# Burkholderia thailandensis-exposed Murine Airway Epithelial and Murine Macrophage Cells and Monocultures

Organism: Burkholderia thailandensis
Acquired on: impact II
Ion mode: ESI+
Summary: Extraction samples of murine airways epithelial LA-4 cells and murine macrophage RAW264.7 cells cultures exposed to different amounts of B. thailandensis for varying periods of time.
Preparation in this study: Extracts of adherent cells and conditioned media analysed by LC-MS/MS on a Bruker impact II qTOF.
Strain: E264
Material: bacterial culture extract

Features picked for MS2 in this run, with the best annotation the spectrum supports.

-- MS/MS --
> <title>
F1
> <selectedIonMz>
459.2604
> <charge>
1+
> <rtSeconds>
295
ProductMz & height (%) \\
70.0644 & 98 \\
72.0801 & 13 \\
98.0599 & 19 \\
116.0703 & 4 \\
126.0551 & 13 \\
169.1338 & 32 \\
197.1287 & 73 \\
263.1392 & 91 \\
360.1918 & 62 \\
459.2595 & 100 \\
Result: Ion C24H35N4O5+, likely [M+H]+ of C24H34N4O5; structure open. Likely class: Polypeptides. Estimated probability 0.99.
Chance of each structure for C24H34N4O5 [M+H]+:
  CC(C)C(N)C(=O)N1CCCC1C(=O)N1CCCC1C(=O)NC(Cc1ccccc1)C(=O)O (in silico), p=0.22
  none of these, p=0.78
Annotated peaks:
  70.0644 C4H8N+
  72.0801 C4H10N+
  98.0599 C5H8NO+
  116.0703 C5H10NO2+
  126.0551 C6H8NO2+
  169.1338 C9H17N2O+
  197.1287 C10H17N2O2+
  263.1392 C14H19N2O3+
  360.1918 C19H26N3O4+
  459.2595 C24H35N4O5+ precursor

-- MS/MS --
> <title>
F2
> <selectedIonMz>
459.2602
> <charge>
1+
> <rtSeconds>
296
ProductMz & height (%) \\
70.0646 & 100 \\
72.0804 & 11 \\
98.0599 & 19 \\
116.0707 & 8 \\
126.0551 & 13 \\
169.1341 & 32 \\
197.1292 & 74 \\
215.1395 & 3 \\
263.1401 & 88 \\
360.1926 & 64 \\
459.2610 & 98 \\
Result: Ion C24H35N4O5+, likely [M+H]+ of C24H34N4O5; structure open. Likely class: Polypeptides. Estimated probability 0.99.
Chance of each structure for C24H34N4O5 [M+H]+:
  CC(C)C(N)C(=O)N1CCCC1C(=O)N1CCCC1C(=O)NC(Cc1ccccc1)C(=O)O (in silico), p=0.22
  none of these, p=0.78
Annotated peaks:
  70.0646 C4H8N+
  72.0804 C4H10N+
  98.0599 C5H8NO+
  116.0707 C5H10NO2+
  126.0551 C6H8NO2+
  169.1341 C9H17N2O+
  197.1292 C10H17N2O2+
  263.1401 C14H19N2O3+
  360.1926 C19H26N3O4+
  459.2610 C24H35N4O5+ precursor

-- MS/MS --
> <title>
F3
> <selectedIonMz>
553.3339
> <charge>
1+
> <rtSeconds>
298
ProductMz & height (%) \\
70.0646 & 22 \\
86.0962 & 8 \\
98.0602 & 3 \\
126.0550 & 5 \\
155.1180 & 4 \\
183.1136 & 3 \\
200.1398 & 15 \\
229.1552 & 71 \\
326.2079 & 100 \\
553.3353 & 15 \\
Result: Ion C26H45N6O7+, likely [M+H]+ of C26H44N6O7; structure open. Likely class: Polypeptides. Estimated probability 0.92.
Chance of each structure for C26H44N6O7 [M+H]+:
  CCC(C)C(NC(=O)C(N)CC(N)=O)C(=O)N1CCCC1C(=O)N1CCCC1C(=O)NC(CC(C)C)C(=O)O, p=0.47
  none of these, p=0.53
Annotated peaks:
  70.0646 C4H8N+
  86.0962 C5H12N+
  126.0550 C6H8NO2+
  200.1398 C9H18N3O2+
  229.1552 C11H21N2O3+
  326.2079 C16H28N3O4+
  553.3353 C26H45N6O7+ precursor

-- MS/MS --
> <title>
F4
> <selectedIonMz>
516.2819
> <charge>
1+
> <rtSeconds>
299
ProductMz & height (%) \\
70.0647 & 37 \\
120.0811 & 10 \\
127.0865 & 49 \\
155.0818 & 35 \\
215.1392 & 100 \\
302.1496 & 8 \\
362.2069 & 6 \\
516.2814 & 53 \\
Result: Ion C26H38N5O6+, likely [M+H]+ of C26H37N5O6; structure open. Likely class: Polypeptides. Estimated probability 1.00.
Chance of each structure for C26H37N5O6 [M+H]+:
  CC(C)C(NC(=O)C1CCCN1C(=O)C(Cc1ccccc1)NC(=O)C1CCCN1C(=O)CN)C(=O)O (in silico), p=0.20
  none of these, p=0.80
Annotated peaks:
  70.0647 C4H8N+
  120.0811 C8H10N+
  127.0865 C6H11N2O+
  155.0818 C7H11N2O2+
  215.1392 C10H19N2O3+
  302.1496 C16H20N3O3+
  362.2069 C19H28N3O4+
  516.2814 C26H38N5O6+ precursor

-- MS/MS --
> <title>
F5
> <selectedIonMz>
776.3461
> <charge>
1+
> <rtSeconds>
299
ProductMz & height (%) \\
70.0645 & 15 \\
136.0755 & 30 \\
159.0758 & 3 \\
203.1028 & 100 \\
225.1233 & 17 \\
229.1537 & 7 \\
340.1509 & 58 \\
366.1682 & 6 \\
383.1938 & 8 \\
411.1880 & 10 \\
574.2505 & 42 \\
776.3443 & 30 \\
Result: Ion C35H50N7O13+, likely [M+H]+ of C35H49N7O13; structure open. Likely class: Polypeptides. Estimated probability 0.94.
Chance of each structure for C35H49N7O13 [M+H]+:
  CC(C)CC(NC(=O)C1CCC(=O)N1)C(=O)NC(CC(=O)O)C(=O)NC(C)C(=O)NC(Cc1ccc(O)cc1)C(=O)N1CCCC1C(=O)NC(CO)C(=O)O (in silico), p=0.15
  none of these, p=0.85
Annotated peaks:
  70.0645 C4H8N+
  136.0755 C8H10NO+
  203.1028 C8H15N2O4+
  225.1233 C11H17N2O3+
  340.1509 C15H22N3O6+
  366.1682 C18H20N7O2+
  383.1938 C17H27N4O6+
  411.1880 C18H27N4O7+
  776.3443 C35H50N7O13+ precursor

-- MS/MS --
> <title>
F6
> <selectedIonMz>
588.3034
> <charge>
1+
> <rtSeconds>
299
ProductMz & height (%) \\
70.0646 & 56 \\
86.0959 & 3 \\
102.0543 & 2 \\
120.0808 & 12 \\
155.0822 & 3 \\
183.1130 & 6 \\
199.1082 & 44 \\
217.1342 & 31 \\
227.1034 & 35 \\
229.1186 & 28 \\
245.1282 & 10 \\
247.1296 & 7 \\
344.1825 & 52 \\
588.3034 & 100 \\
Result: Ion C29H42N5O8+, likely [M+H]+ of C29H41N5O8; structure open. Likely class: Polypeptides. Estimated probability 0.94.
Chance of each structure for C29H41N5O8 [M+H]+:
  CC(C)C(NC(=O)C(CCC(=O)O)NC(=O)C1CCCN1C(=O)C(Cc1ccccc1)NC(=O)C1CCCN1)C(=O)O (in silico), p=0.17
  CC(C)C(NC(=O)C(CCC(=O)O)NC(=O)C1CCCN1C(=O)C1CCCN1C(=O)C(N)Cc1ccccc1)C(=O)O (in silico), p=0.05
  none of these, p=0.78
Annotated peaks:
  70.0646 C4H8N+
  86.0959 C5H12N+
  120.0808 C8H10N+
  155.0822 C7H11N2O2+
  183.1130 C9H15N2O2+
  199.1082 C9H15N2O3+
  217.1342 C13H17N2O+
  227.1034 C10H15N2O4+
  229.1186 C10H17N2O4+
  245.1282 C14H17N2O2+
  247.1296 C10H19N2O5+
  344.1825 C15H26N3O6+
  588.3034 C29H42N5O8+ precursor

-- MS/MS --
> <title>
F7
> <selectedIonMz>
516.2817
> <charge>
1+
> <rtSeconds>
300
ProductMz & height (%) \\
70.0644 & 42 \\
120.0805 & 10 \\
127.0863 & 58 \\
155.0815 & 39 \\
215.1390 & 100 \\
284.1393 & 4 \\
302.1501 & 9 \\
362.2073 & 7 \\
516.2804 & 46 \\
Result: Ion C26H38N5O6+, likely [M+H]+ of C26H37N5O6; structure open. Likely class: Polypeptides. Estimated probability 1.00.
Chance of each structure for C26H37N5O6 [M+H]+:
  CC(C)C(NC(=O)C1CCCN1C(=O)C(Cc1ccccc1)NC(=O)C1CCCN1C(=O)CN)C(=O)O (in silico), p=0.20
  none of these, p=0.80
Annotated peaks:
  70.0644 C4H8N+
  120.0805 C8H10N+
  127.0863 C6H11N2O+
  155.0815 C7H11N2O2+
  215.1390 C10H19N2O3+
  302.1501 C16H20N3O3+
  362.2073 C19H28N3O4+
  516.2804 C26H38N5O6+ precursor

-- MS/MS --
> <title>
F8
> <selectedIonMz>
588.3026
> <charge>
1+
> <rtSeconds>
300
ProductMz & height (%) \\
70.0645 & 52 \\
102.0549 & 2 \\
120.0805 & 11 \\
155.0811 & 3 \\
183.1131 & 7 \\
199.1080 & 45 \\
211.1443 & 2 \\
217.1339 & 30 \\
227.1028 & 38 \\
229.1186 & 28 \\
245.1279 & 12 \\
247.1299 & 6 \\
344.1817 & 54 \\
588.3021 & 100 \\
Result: Ion C29H42N5O8+, likely [M+H]+ of C29H41N5O8; structure open. Likely class: Polypeptides. Estimated probability 0.94.
Chance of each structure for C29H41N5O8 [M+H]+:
  CC(C)C(NC(=O)C(CCC(=O)O)NC(=O)C1CCCN1C(=O)C(Cc1ccccc1)NC(=O)C1CCCN1)C(=O)O (in silico), p=0.17
  CC(C)C(NC(=O)C(CCC(=O)O)NC(=O)C1CCCN1C(=O)C1CCCN1C(=O)C(N)Cc1ccccc1)C(=O)O (in silico), p=0.05
  none of these, p=0.78
Annotated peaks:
  70.0645 C4H8N+
  120.0805 C8H10N+
  155.0811 C7H11N2O2+
  183.1131 C9H15N2O2+
  199.1080 C9H15N2O3+
  217.1339 C13H17N2O+
  227.1028 C10H15N2O4+
  229.1186 C10H17N2O4+
  245.1279 C14H17N2O2+
  247.1299 C10H19N2O5+
  344.1817 C15H26N3O6+
  588.3021 C29H42N5O8+ precursor

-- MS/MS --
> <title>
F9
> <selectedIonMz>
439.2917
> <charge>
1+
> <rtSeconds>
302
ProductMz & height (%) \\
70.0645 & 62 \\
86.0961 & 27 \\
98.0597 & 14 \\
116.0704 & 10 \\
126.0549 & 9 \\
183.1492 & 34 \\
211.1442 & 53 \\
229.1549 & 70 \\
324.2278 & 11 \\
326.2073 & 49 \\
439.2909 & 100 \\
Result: Ion C22H39N4O5+, likely [M+H]+ of C22H38N4O5; structure open. Likely class: Polypeptides. Estimated probability 1.00.
Chance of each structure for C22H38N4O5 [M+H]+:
  CC(C)CC(N)C(=O)N1CCCC1C(=O)N1CCCC1C(=O)NC(CC(C)C)C(=O)O, p=0.04
  CCC(C)C(NC(=O)C1CCCN1C(=O)C1CCCN1C(=O)C(N)CC(C)C)C(=O)O (in silico), p=0.04
  CCC(C)C(N)C(=O)N1CCCC1C(=O)N1CCCC1C(=O)NC(C(=O)O)C(C)CC (in silico), p=0.03
  CCC(C)C(N)C(=O)N1CCCC1C(=O)N1CCCC1C(=O)NC(CC(C)C)C(=O)O (in silico), p=0.03
  none of these, p=0.86
Annotated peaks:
  70.0645 C4H8N+
  86.0961 C5H12N+
  98.0597 C5H8NO+
  116.0704 C5H10NO2+
  126.0549 C6H8NO2+
  183.1492 C10H19N2O+
  211.1442 C11H19N2O2+
  229.1549 C11H21N2O3+
  324.2278 C17H30N3O3+
  326.2073 C16H28N3O4+
  439.2909 C22H39N4O5+ precursor

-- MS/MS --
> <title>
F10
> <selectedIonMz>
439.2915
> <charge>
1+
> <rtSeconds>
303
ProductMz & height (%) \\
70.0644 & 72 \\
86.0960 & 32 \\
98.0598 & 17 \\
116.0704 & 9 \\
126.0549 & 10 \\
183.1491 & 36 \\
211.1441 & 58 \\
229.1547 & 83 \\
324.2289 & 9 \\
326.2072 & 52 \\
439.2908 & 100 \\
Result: Ion C22H39N4O5+, likely [M+H]+ of C22H38N4O5; structure open. Likely class: Polypeptides. Estimated probability 1.00.
Chance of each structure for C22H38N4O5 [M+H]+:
  CC(C)CC(N)C(=O)N1CCCC1C(=O)N1CCCC1C(=O)NC(CC(C)C)C(=O)O, p=0.04
  CCC(C)C(NC(=O)C1CCCN1C(=O)C1CCCN1C(=O)C(N)CC(C)C)C(=O)O (in silico), p=0.04
  CCC(C)C(N)C(=O)N1CCCC1C(=O)N1CCCC1C(=O)NC(C(=O)O)C(C)CC (in silico), p=0.03
  CCC(C)C(N)C(=O)N1CCCC1C(=O)N1CCCC1C(=O)NC(CC(C)C)C(=O)O (in silico), p=0.03
  none of these, p=0.86
Annotated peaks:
  70.0644 C4H8N+
  86.0960 C5H12N+
  98.0598 C5H8NO+
  116.0704 C5H10NO2+
  126.0549 C6H8NO2+
  183.1491 C10H19N2O+
  211.1441 C11H19N2O2+
  229.1547 C11H21N2O3+
  324.2289 C17H30N3O3+
  326.2072 C16H28N3O4+
  439.2908 C22H39N4O5+ precursor

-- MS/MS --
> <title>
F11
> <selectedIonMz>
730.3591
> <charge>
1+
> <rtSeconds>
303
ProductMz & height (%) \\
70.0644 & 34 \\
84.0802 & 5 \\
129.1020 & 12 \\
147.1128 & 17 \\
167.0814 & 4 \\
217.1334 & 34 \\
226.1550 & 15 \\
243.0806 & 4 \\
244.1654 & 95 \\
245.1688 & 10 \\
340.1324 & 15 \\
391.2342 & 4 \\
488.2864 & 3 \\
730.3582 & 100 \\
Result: Ion C35H52N7O8S+, likely [M+H]+ of C35H51N7O8S; structure open. Likely class: Carboxylic acids and derivatives. Estimated probability 0.99.
Annotated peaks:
  70.0644 C4H8N+
  84.0802 C5H10N+
  129.1020 C6H13N2O+
  147.1128 C6H15N2O2+
  167.0814 C8H11N2O2+
  217.1334 C13H17N2O+
  226.1550 C11H20N3O2+
  244.1654 C11H22N3O3+
  340.1324 C15H22N3O4S+
  730.3582 C35H52N7O8S+ precursor

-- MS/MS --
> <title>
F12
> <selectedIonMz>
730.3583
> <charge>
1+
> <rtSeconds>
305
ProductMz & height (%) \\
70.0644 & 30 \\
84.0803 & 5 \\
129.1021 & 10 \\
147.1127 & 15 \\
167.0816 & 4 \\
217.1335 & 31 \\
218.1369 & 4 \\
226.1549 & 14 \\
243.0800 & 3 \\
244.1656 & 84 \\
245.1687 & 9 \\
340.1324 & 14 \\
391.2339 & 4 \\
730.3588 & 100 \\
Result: Ion C35H52N7O8S+, likely [M+H]+ of C35H51N7O8S; structure open. Likely class: Carboxylic acids and derivatives. Estimated probability 0.99.
Annotated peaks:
  70.0644 C4H8N+
  84.0803 C5H10N+
  129.1021 C6H13N2O+
  147.1127 C6H15N2O2+
  167.0816 C8H11N2O2+
  217.1335 C13H17N2O+
  226.1549 C11H20N3O2+
  244.1656 C11H22N3O3+
  730.3588 C35H52N7O8S+ precursor

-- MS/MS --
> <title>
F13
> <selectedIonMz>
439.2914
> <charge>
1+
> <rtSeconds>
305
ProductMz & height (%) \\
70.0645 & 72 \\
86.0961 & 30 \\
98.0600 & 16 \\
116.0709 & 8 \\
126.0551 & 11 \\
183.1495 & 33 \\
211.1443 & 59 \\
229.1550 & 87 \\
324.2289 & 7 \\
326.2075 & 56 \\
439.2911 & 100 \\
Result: Ion C22H39N4O5+, likely [M+H]+ of C22H38N4O5; structure open. Likely class: Polypeptides. Estimated probability 1.00.
Chance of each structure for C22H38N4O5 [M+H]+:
  CC(C)CC(N)C(=O)N1CCCC1C(=O)N1CCCC1C(=O)NC(CC(C)C)C(=O)O, p=0.04
  CCC(C)C(NC(=O)C1CCCN1C(=O)C1CCCN1C(=O)C(N)CC(C)C)C(=O)O (in silico), p=0.04
  CCC(C)C(N)C(=O)N1CCCC1C(=O)N1CCCC1C(=O)NC(C(=O)O)C(C)CC (in silico), p=0.03
  CCC(C)C(N)C(=O)N1CCCC1C(=O)N1CCCC1C(=O)NC(CC(C)C)C(=O)O (in silico), p=0.03
  none of these, p=0.86
Annotated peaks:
  70.0645 C4H8N+
  86.0961 C5H12N+
  98.0600 C5H8NO+
  116.0709 C5H10NO2+
  126.0551 C6H8NO2+
  183.1495 C10H19N2O+
  211.1443 C11H19N2O2+
  229.1550 C11H21N2O3+
  324.2289 C17H30N3O3+
  326.2075 C16H28N3O4+
  439.2911 C22H39N4O5+ precursor

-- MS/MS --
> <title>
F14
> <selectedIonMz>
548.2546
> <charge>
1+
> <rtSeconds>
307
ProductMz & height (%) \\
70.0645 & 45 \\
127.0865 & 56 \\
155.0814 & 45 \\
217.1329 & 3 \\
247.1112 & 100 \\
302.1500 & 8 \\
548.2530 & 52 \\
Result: Ion C26H38N5O6S+, likely [M+H]+ of C26H37N5O6S; structure open. Likely class: Polypeptides. Estimated probability 0.99.
Chance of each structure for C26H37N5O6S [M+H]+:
  CSCCC(NC(=O)C1CCCN1C(=O)C(Cc1ccccc1)NC(=O)C1CCCN1C(=O)CN)C(=O)O (in silico), p=0.22
  none of these, p=0.78
Annotated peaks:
  70.0645 C4H8N+
  127.0865 C6H11N2O+
  155.0814 C7H11N2O2+
  548.2530 C26H38N5O6S+ precursor

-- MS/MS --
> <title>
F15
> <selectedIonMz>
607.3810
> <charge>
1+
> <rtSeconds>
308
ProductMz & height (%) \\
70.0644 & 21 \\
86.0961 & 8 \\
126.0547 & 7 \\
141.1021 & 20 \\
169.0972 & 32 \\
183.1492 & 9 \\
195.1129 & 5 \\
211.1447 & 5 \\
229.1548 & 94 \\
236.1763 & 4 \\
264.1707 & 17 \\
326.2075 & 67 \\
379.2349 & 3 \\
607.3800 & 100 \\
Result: Ion C30H51N6O7+, likely [M+H]+ of C30H50N6O7; structure open. Likely class: Polypeptides. Estimated probability 0.98.
Annotated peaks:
  70.0644 C4H8N+
  86.0961 C5H12N+
  126.0547 C6H8NO2+
  141.1021 C7H13N2O+
  169.0972 C8H13N2O2+
  183.1492 C10H19N2O+
  195.1129 C10H15N2O2+
  211.1447 C11H19N2O2+
  229.1548 C11H21N2O3+
  264.1707 C14H22N3O2+
  326.2075 C16H28N3O4+
  607.3800 C30H51N6O7+ precursor

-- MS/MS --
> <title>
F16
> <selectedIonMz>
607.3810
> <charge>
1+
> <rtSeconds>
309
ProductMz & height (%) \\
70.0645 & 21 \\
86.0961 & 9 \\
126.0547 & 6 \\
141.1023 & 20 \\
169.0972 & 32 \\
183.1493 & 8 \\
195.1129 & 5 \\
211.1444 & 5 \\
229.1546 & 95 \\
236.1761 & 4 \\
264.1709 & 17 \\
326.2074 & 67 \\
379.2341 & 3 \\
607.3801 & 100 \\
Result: Ion C30H51N6O7+, likely [M+H]+ of C30H50N6O7; structure open. Likely class: Polypeptides. Estimated probability 0.98.
Annotated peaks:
  70.0645 C4H8N+
  86.0961 C5H12N+
  126.0547 C6H8NO2+
  141.1023 C7H13N2O+
  169.0972 C8H13N2O2+
  183.1493 C10H19N2O+
  195.1129 C10H15N2O2+
  211.1444 C11H19N2O2+
  229.1546 C11H21N2O3+
  236.1761 C13H22N3O+
  264.1709 C14H22N3O2+
  326.2074 C16H28N3O4+
  607.3801 C30H51N6O7+ precursor

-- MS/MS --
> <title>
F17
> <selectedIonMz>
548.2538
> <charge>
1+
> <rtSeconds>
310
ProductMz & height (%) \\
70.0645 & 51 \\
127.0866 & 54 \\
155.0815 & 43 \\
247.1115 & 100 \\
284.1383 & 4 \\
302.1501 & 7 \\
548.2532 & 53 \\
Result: Ion C26H38N5O6S+, likely [M+H]+ of C26H37N5O6S; structure open. Likely class: Polypeptides. Estimated probability 0.99.
Chance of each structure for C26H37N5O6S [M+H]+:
  CSCCC(NC(=O)C1CCCN1C(=O)C(Cc1ccccc1)NC(=O)C1CCCN1C(=O)CN)C(=O)O (in silico), p=0.22
  none of these, p=0.78
Annotated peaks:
  70.0645 C4H8N+
  127.0866 C6H11N2O+
  155.0815 C7H11N2O2+
  548.2532 C26H38N5O6S+ precursor

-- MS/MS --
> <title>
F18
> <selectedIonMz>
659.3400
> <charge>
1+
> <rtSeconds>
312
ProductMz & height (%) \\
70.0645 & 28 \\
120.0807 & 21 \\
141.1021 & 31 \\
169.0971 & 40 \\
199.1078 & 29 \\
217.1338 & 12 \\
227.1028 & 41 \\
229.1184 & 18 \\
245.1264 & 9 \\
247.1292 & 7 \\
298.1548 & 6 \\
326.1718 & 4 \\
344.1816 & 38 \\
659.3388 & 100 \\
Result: Ion C32H47N6O9+, likely [M+H]+ of C32H46N6O9; structure open. Likely class: Carboxylic acids and derivatives. Estimated probability 0.99.
Chance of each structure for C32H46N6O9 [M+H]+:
  CC(N)C(=O)N1CCCC1C(=O)NC(Cc1ccccc1)C(=O)N1CCCC1C(=O)NC(CCC(=O)O)C(=O)NC(C(=O)O)C(C)C (in silico), p=0.24
  none of these, p=0.76
Annotated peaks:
  70.0645 C4H8N+
  120.0807 C8H10N+
  141.1021 C7H13N2O+
  169.0971 C8H13N2O2+
  199.1078 C9H15N2O3+
  217.1338 C13H17N2O+
  227.1028 C10H15N2O4+
  229.1184 C10H17N2O4+
  247.1292 C10H19N2O5+
  298.1548 C17H20N3O2+
  326.1718 C15H24N3O5+
  344.1816 C15H26N3O6+
  659.3388 C32H47N6O9+ precursor

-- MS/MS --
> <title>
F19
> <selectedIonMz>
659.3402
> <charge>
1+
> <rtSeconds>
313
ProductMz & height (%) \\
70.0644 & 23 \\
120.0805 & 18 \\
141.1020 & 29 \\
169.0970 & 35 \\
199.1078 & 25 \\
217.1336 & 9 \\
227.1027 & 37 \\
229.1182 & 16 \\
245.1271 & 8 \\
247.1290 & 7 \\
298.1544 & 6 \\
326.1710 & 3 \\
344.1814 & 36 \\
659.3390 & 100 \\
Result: Ion C32H47N6O9+, likely [M+H]+ of C32H46N6O9; structure open. Likely class: Carboxylic acids and derivatives. Estimated probability 1.00.
Chance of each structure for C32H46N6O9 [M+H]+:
  CC(N)C(=O)N1CCCC1C(=O)NC(Cc1ccccc1)C(=O)N1CCCC1C(=O)NC(CCC(=O)O)C(=O)NC(C(=O)O)C(C)C (in silico), p=0.24
  none of these, p=0.76
Annotated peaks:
  70.0644 C4H8N+
  120.0805 C8H10N+
  141.1020 C7H13N2O+
  169.0970 C8H13N2O2+
  199.1078 C9H15N2O3+
  217.1336 C13H17N2O+
  227.1027 C10H15N2O4+
  229.1182 C10H17N2O4+
  245.1271 C12H15N5O+•
  247.1290 C10H19N2O5+
  298.1544 C15H18N6O+•
  326.1710 C15H24N3O5+
  344.1814 C15H26N3O6+
  659.3390 C32H47N6O9+ precursor

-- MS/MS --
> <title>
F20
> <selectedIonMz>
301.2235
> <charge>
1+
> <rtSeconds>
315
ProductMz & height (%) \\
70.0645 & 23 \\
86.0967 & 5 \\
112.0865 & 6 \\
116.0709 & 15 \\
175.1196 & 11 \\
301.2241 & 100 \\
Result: Ion C14H29N4O3+, likely [M+H]+ of C14H28N4O3; structure open. Likely class: Carboxylic acids and derivatives. Estimated probability 0.99.
Chance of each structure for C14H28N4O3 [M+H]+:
  CCCCCCCC(=O)OC(=O)C(N)CCCN=C(N)N, p=0.13
  none of these, p=0.87
Annotated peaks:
  70.0645 C4H8N+
  86.0967 C5H12N+
  112.0865 C5H10N3+
  116.0709 C5H10NO2+
  175.1196 C6H15N4O2+
  301.2241 C14H29N4O3+ precursor
